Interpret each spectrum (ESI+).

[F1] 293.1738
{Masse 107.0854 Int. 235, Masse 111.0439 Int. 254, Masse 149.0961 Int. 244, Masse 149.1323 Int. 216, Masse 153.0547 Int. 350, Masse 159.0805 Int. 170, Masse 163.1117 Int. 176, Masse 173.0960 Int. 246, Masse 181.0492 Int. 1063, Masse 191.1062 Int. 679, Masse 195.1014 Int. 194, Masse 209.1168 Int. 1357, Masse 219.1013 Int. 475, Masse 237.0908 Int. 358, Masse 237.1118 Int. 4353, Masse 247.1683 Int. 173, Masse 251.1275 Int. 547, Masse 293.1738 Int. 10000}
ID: The ion is C17H25O4+. RT 318 s.
Annotated peaks: 293.1738 precursor; 251.1275 C14H19O4+; 237.1118 C13H17O4+; 219.1013 C13H15O3+; 209.1168 C12H17O3+; 195.1014 C11H15O3+; 191.1062 C12H15O2+; 181.0492 C9H9O4+; 173.0960 C12H13O+; 163.1117 C11H15O+; 153.0547 C8H9O3+; 149.1323 C11H17+; 149.0961 C10H13O+; 111.0439 C6H7O2+; 107.0854 C8H11+

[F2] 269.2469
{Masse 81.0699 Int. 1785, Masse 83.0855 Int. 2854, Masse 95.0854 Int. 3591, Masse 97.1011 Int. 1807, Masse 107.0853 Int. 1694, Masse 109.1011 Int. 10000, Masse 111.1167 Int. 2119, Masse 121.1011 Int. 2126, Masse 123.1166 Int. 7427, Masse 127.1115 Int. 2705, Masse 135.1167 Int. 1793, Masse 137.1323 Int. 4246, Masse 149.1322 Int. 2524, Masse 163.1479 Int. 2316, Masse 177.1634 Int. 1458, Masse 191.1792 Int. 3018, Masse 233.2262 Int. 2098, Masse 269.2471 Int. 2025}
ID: The ion is C17H33O2+. RT 324 s.
Annotated peaks: 269.2471 precursor; 233.2262 C17H29+; 191.1792 C14H23+; 137.1323 C10H17+; 135.1167 C10H15+; 127.1115 C8H15O+; 123.1166 C9H15+; 121.1011 C9H13+; 111.1167 C8H15+; 109.1011 C8H13+; 107.0853 C8H11+; 97.1011 C7H13+; 95.0854 C7H11+; 83.0855 C6H11+; 81.0699 C6H9+

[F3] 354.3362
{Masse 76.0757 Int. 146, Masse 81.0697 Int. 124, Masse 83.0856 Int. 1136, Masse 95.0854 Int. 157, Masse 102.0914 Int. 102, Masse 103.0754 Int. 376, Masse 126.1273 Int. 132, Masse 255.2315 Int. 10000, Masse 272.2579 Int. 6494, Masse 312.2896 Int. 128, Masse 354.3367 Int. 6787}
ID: C22H44NO2+; most likely C22H43NO2 as [M+H]+. No structure assigned. Class: Fatty Acyls. RT 327 s.
Annotated peaks: 354.3367 precursor; 272.2579 C16H34NO2+; 255.2315 C16H31O2+; 83.0856 C6H11+

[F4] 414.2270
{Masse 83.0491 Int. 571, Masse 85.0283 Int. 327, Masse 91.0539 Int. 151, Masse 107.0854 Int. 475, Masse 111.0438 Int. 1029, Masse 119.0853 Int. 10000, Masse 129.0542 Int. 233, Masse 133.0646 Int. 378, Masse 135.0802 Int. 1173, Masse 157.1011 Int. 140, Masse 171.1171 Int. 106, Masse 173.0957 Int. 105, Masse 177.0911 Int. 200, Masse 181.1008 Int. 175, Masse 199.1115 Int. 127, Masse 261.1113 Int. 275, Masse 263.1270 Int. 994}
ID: The ion is C24H32NO5+. RT 315 s.
Annotated peaks: 263.1270 C15H19O4+; 135.0802 C9H11O+; 119.0853 C9H11+; 111.0438 C6H7O2+; 107.0854 C8H11+; 83.0491 C5H7O+

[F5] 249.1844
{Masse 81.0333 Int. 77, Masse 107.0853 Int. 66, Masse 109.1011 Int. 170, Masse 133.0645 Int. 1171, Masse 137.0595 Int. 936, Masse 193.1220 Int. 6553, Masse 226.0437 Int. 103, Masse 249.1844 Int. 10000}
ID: The ion is C16H25O2+. RT 314 s.
Annotated peaks: 249.1844 precursor; 193.1220 C12H17O2+; 137.0595 C8H9O2+; 133.0645 C9H9O+

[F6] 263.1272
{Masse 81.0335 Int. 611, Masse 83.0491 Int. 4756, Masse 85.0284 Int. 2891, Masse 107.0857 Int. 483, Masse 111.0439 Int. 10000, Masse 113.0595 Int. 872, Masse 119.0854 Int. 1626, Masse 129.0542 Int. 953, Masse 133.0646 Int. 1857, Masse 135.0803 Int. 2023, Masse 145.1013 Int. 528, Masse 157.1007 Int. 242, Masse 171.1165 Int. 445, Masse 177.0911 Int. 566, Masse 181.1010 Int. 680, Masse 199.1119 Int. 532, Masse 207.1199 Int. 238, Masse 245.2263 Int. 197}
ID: The ion is C15H19O4+. RT 318 s.
Annotated peaks: 199.1119 C14H15O+; 181.1010 C14H13+; 177.0911 C11H13O2+; 171.1165 C13H15+; 145.1013 C11H13+; 135.0803 C9H11O+; 133.0646 C9H9O+; 129.0542 C6H9O3+; 119.0854 C9H11+; 113.0595 C6H9O2+; 111.0439 C6H7O2+; 107.0857 C8H11+; 85.0284 C4H5O2+; 83.0491 C5H7O+; 81.0335 C5H5O+

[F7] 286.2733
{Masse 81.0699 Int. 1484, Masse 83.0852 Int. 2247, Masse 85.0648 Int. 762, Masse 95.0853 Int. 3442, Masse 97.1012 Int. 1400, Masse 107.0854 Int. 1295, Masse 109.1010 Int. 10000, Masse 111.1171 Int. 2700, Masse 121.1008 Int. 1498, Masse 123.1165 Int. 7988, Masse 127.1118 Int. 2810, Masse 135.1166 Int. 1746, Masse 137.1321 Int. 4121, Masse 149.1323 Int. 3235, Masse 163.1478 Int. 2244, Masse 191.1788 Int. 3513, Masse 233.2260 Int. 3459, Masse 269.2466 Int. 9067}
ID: C17H36NO2+; most likely C17H32O2 as [M+NH4]+. No structure assigned. RT 324 s.
Annotated peaks: 269.2466 C17H33O2+; 233.2260 C17H29+; 191.1788 C14H23+; 149.1323 C11H17+; 137.1321 C10H17+; 135.1166 C10H15+; 127.1118 C8H15O+; 123.1165 C9H15+; 121.1008 C9H13+; 111.1171 C8H15+; 109.1010 C8H13+; 107.0854 C8H11+; 97.1012 C7H13+; 95.0853 C7H11+; 85.0648 C5H9O+; 83.0852 C6H11+; 81.0699 C6H9+

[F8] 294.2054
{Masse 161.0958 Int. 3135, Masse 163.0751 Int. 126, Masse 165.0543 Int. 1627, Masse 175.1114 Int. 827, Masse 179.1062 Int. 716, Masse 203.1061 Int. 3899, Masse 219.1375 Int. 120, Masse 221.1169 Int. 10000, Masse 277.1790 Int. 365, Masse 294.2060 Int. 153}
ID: The ion is C17H28NO3+. Class: Benzene and substituted derivatives. RT 312 s.
Annotated peaks: 294.2060 precursor; 221.1169 C13H17O3+; 179.1062 C11H15O2+; 175.1114 C12H15O+; 165.0543 C9H9O3+; 161.0958 C11H13O+

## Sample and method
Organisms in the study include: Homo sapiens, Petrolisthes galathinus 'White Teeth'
Instrument: Q Exactive
Preparation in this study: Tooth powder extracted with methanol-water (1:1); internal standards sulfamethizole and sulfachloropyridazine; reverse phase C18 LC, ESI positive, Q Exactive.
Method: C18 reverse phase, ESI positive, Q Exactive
Extract: methanol-water (1:1)
Study: phase2 1000 teeth
Tags: Teeth, Stains
